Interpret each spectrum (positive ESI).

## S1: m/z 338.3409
81.0694:14[C6H9+] 83.0850:26[C6H11+] 95.0850:19[C7H11+] 97.1006:33[C7H13+] 100.0752:13[C5H10NO+] 109.1007:18[C8H13+] 111.1163:24[C8H15+] 114.0908:20[C6H12NO+] 121.1007:15[C9H13+] 123.1163:12[C9H15+] 128.1065:17[C7H14NO+] 135.1163:23[C10H15+] 142.1222:13[C8H16NO+] 149.1320:20[C11H17+] 163.1476:14[C12H19+] 303.3037:43[C22H39+] 321.3141:37[C22H41O+] 338.3407:100[precursor]
Annotation: Likely formula C22H43NO ([M+H]+, ion C22H44NO+). Likely class: Fatty Acyls. RT 11.1 min.

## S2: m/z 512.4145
57.0695:8[C4H9+] 71.0850:16[C5H11+] 85.1006:14[C6H13+] 87.0437:5[C4H7O2+] 89.0592:100[C4H9O2+] 97.1004:5[C7H13+] 107.0698:8[C4H11O3+] 117.0906:6[C6H13O2+] 128.1423:5 130.0856:6 133.0854:91[C6H13O3+] 154.1213:5[C9H16NO+] 170.1169:30[C9H16NO2+] 177.1115:23[C8H17O4+] 186.1482:33[C10H20NO2+] 202.1425:5[C10H20NO3+] 279.2312:15[C18H31O2+] 327.2009:5[C14H31O8+]
Annotation: Tentative composition C26H58NO8+. RT 10.2 min.

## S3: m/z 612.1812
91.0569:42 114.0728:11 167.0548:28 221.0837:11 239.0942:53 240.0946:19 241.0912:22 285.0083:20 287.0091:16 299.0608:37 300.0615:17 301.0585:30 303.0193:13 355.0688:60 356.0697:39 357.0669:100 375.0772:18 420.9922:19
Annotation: Unknown. RT 11.6 min.

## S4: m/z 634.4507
71.0850:18[C5H11+] 85.1006:20[C6H13+] 87.0435:16[C4H7O2+] 89.0592:90[C4H9O2+] 107.0692:9[C4H11O3+] 121.0643:22[C8H9O+] 133.0853:100[C6H13O3+] 147.0797:17[C10H11O+] 149.0945:7[C10H13O+] 165.0906:25[C10H13O2+] 177.1114:19[C8H17O4+] 191.1049:7[C12H15O2+] 209.1165:12[C12H17O3+] 247.2047:55[C17H27O+] 248.2077:8 291.2309:79[C19H31O2+] 292.2349:11 327.2509:10
Annotation: [M+NH4]+ of C33H60O10. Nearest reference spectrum Nonoxynol-9, CCCCCCCCCc1ccc(OCCOCCOCCOCCOCCOCCOCCOCCOCCO)cc1; the fit is partial, so an isomer is as likely. Class: Phenol ethers. RT 9.9 min.

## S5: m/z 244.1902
81.0694:20[C6H9+] 83.0850:23[C6H11+] 95.0849:11[C7H11+] 97.0642:5[C6H9O+] 97.1006:33[C7H13+] 99.0799:5 107.0850:13[C8H11+] 109.1008:5[C8H13+] 111.0800:8[C7H11O+] 111.1162:8 121.1007:17[C9H13+] 123.1166:6[C9H15+] 125.0955:7[C8H13O+] 163.1476:100[C12H19+] 181.1581:88[C12H21O+] 198.1848:12[C12H24NO+] 209.1528:6[C13H21O2+] 227.1633:5[C13H23O3+]
Annotation: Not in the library, but it fragments like Brassylic acid (O=C(O)CCCCCCCCCCCC(=O)O) offset by -0.9840 = +HN -O. 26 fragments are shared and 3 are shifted. So [M+H]+ of C13H25NO3. The scaffold is a hypothesis. RT 11.0 min.

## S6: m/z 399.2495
55.0538:6 57.0694:15[C4H9+] 83.0849:19[C6H11+] 98.9835:9[H4O4P+] 101.0954:31[C6H13O+] 124.9991:6[C2H6O4P+] 142.1220:3 143.0097:25[C2H8O5P+] 199.0720:100[C6H16O5P+] 200.0755:6 243.0980:4[C8H20O6P+] 299.1604:14[C12H28O6P+]
Annotation: Neutral formula C18H39O7P ([M+H]+); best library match Tri(butoxyethyl)phosphate, SMILES CCCCOCCOP(=O)(OCCOCCCC)OCCOCCCC. (Organic acids and derivatives > Organic phosphoric acids and derivatives). RT 10.5 min.

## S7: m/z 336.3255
81.0692:16[C6H9+] 83.0849:15[C6H11+] 95.0849:22[C7H11+] 97.1006:20[C7H13+] 109.1004:20[C8H13+] 111.1162:10[C8H15+] 114.0909:10[C6H12NO+] 121.1004:11[C9H13+] 123.1162:18[C9H15+] 128.1065:9[C7H14NO+] 133.1006:9[C10H13+] 135.1161:14[C10H15+] 137.1318:11[C10H17+] 147.1160:9[C11H15+] 175.1473:10[C13H19+] 301.2878:61[C22H37+] 319.2982:100[C22H39O+] 336.3244:75[precursor]
Annotation: Composition C22H42NO+; not identified further. RT 11.3 min.

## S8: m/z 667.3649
125.0956:3 203.1272:6[C10H19O4+] 225.1090:18[C10H18NaO4+] 443.2628:8[C23H39O8+] 451.2289:3 465.2443:100[C23H38NaO8+] 466.2477:23 467.2551:3 479.2588:3 667.3640:33[precursor]
Annotation: Likely formula C33H56O12 ([M+Na]+, ion C33H56NaO12+). Likely class: Glycerolipids. RT 10.4 min.
Chance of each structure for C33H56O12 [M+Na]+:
20% COC(=O)CCCCCCCC(=O)OCC(COC(=O)CCCCCCCC(=O)OC)OC(=O)CCCCCCCC(=O)OC (in silico)
80% none of these

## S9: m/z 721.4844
125.0955:5[C8H13O+] 203.1268:10[C10H19O4+] 225.1089:47[C10H18NaO4+] 226.1131:2 443.2601:4 465.2440:58[C23H38NaO8+] 466.2473:6 497.3823:12[C29H53O6+] 519.3633:100[C29H52NaO6+] 520.3665:13 721.4826:68[precursor]
Annotation: Likely formula C39H70O10 ([M+Na]+, ion C39H70NaO10+). Likely class: Glycerolipids. RT 12.7 min.
Chance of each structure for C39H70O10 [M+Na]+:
16% CCCCCCCCCCCCCCCC(=O)OCC(COC(=O)CCCCCCCC(=O)OC)OC(=O)CCCCCCCC(=O)OC (in silico)
5% CCCCCCCCCCCCCCCC(=O)OC(COC(=O)CCCCCCCC(=O)OC)COC(=O)CCCCCCCC(=O)OC (in silico)
79% none of these

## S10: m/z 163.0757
105.0329:46[C7H5O+] 105.0691:1 107.0852:3[C8H11+] 110.9058:1 117.0693:2 121.0643:2[C8H9O+] 121.1012:2 135.0442:2[C8H7O2+] 135.0803:7[C9H11O+] 135.1162:2 139.9818:3 145.0646:4[C10H9O+] 145.1010:2 149.8905:1 163.0743:100[precursor]
Annotation: Composition C10H11O2+; not identified further. RT 15.0 min.
Chance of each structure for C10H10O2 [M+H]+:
20% Allyl benzoate, C=CCOC(=O)c1ccccc1
10% Benzoylacetone, CC(=O)CC(=O)c1ccccc1
6% cyclopropyl benzoate, O=C(OC1CC1)c1ccccc1
64% none of these

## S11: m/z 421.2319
146.9814:40[C2H5NaO4P+] 203.0439:12[C6H13NaO4P+] 221.0544:19[C6H15NaO5P+] 321.1429:78[C12H27NaO6P+] 322.1464:10 421.2314:100[precursor]
Annotation: Likely formula C18H39O7P ([M+Na]+, ion C18H39NaO7P+). Likely class: Organic phosphoric acids and derivatives. RT 11.4 min.
Chance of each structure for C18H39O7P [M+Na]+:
17% Tri(butoxyethyl)phosphate, CCCCOCCOP(=O)(OCCOCCCC)OCCOCCCC
83% none of these

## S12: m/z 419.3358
57.0695:4 71.0851:10[C5H11+] 85.1006:9[C6H13+] 87.0435:100[C4H7O2+] 109.1008:3 149.0227:7
Annotation: Likely formula C23H46O6 ([M+H]+, ion C23H47O6+). RT 10.8 min.
Chance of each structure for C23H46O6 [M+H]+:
26% 2-[2-[2-(2-tridecoxyethoxy)ethoxy]ethoxy]ethyl acetate, CCCCCCCCCCCCCOCCOCCOCCOCCOC(C)=O
3% CCCCOCCOCCOCCOCCCC(=O)OCCC(C)CC(C)(C)C
71% none of these

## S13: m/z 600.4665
57.0695:8[C4H9+] 71.0851:17[C5H11+] 73.0644:4[C4H9O+] 85.1007:16[C6H13+] 87.0436:7[C4H7O2+] 89.0592:100[C4H9O2+] 97.1007:5[C7H13+] 99.1162:3[C7H15+] 107.0699:7[C4H11O3+] 111.1165:3[C8H15+] 113.1322:3[C8H17+] 117.0906:8[C6H13O2+] 130.0860:5 131.0699:3[C6H11O3+] 133.0855:77[C6H13O3+] 169.1940:3[C12H25+] 177.1117:21[C8H17O4+] 257.2465:4[C16H33O2+]
Annotation: Level 2: Polidocanol | C30H62O10 | [M+NH4]+ | CCCCCCCCCCCCOCCOCCOCCOCCOCCOCCOCCOCCOCCO Branching and double-bond position are not determined by this spectrum. Compound class: Organic oxygen compounds / Organooxygen compounds. RT 10.2 min.

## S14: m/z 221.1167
57.0699:1 137.0593:3[C8H9O2+] 147.0798:2 161.0596:2[C10H9O2+] 161.0952:4[C11H13O+] 161.1319:2 163.0740:1 165.0540:43[C9H9O3+] 165.0899:1 175.0737:2[C11H11O2+] 175.1114:5[C12H15O+] 175.1462:1 179.1059:33[C11H15O2+] 193.0846:1 193.1217:4[C12H17O2+] 203.0689:2 203.1056:9[C13H15O2+] 221.1159:100[precursor]
Annotation: Composition C13H17O3+; not identified further. RT 15.0 min.

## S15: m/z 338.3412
69.0695:12[C5H9+] 81.0694:12[C6H9+] 83.0851:23[C6H11+] 95.0851:17[C7H11+] 97.1007:31[C7H13+] 100.0752:12[C5H10NO+] 109.1007:15[C8H13+] 111.1163:20[C8H15+] 114.0909:20[C6H12NO+] 121.1007:12[C9H13+] 128.1065:16[C7H14NO+] 135.1164:17[C10H15+] 149.1320:17[C11H17+] 163.1476:11[C12H19+] 303.3038:36[C22H39+] 304.3073:12 321.3143:32[C22H41O+] 338.3408:100[precursor]
Annotation: Likely formula C22H43NO ([M+H]+, ion C22H44NO+). Likely class: Fatty Acyls. RT 12.0 min.

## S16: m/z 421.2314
146.9812:35[C2H5NaO4P+] 203.0436:10[C6H13NaO4P+] 221.0541:16[C6H15NaO5P+] 321.1426:74[C12H27NaO6P+] 322.1461:4 421.2314:100[precursor]
Annotation: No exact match. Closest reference: a known compound, CCCCOCCOP(=O)(OCCOCCCC)OCCOCCC(C)O ([M+Na]+ 437.2275), shifted by -15.9949 (-O). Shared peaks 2, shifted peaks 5. That gives C18H39O7P ([M+Na]+). Probably one oxygen fewer (a deoxy form); the site is not known. Treat the relationship as a lead only. RT 10.7 min.

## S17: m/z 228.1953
81.0694:18[C6H9+] 83.0851:27[C6H11+] 95.0850:56[C7H11+] 97.1007:24[C7H13+] 109.1007:52[C8H13+] 111.0799:11[C7H11O+] 119.0851:11[C9H11+] 123.1163:9[C9H15+] 133.1007:18[C10H13+] 137.0956:12 147.1164:11[C11H15+] 149.1322:8[C11H17+] 151.1477:16[C11H19+] 175.1476:100[C13H19+] 193.1581:48[C13H21O+] 210.1847:51[C13H24NO+] 211.1687:17[C13H23O2+] 228.1953:40[precursor]
Annotation: Composition C13H26NO2+; not identified further. Likely class: Fatty Acyls. RT 11.0 min.

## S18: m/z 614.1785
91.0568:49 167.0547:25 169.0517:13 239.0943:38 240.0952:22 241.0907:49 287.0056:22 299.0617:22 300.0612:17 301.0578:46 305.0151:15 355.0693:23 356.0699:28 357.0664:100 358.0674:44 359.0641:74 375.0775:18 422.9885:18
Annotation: Not annotated. RT 11.7 min.

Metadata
Source given for the study: environmental samples
Mass spectrometer: Q Exactive
Sample: material: deep seawater dissolved organic matter; setting: GOSHIP cruise, Pacific, deep water (>500 m)
Study: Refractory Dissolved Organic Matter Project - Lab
Keywords: dissolved organic matter
MassIVE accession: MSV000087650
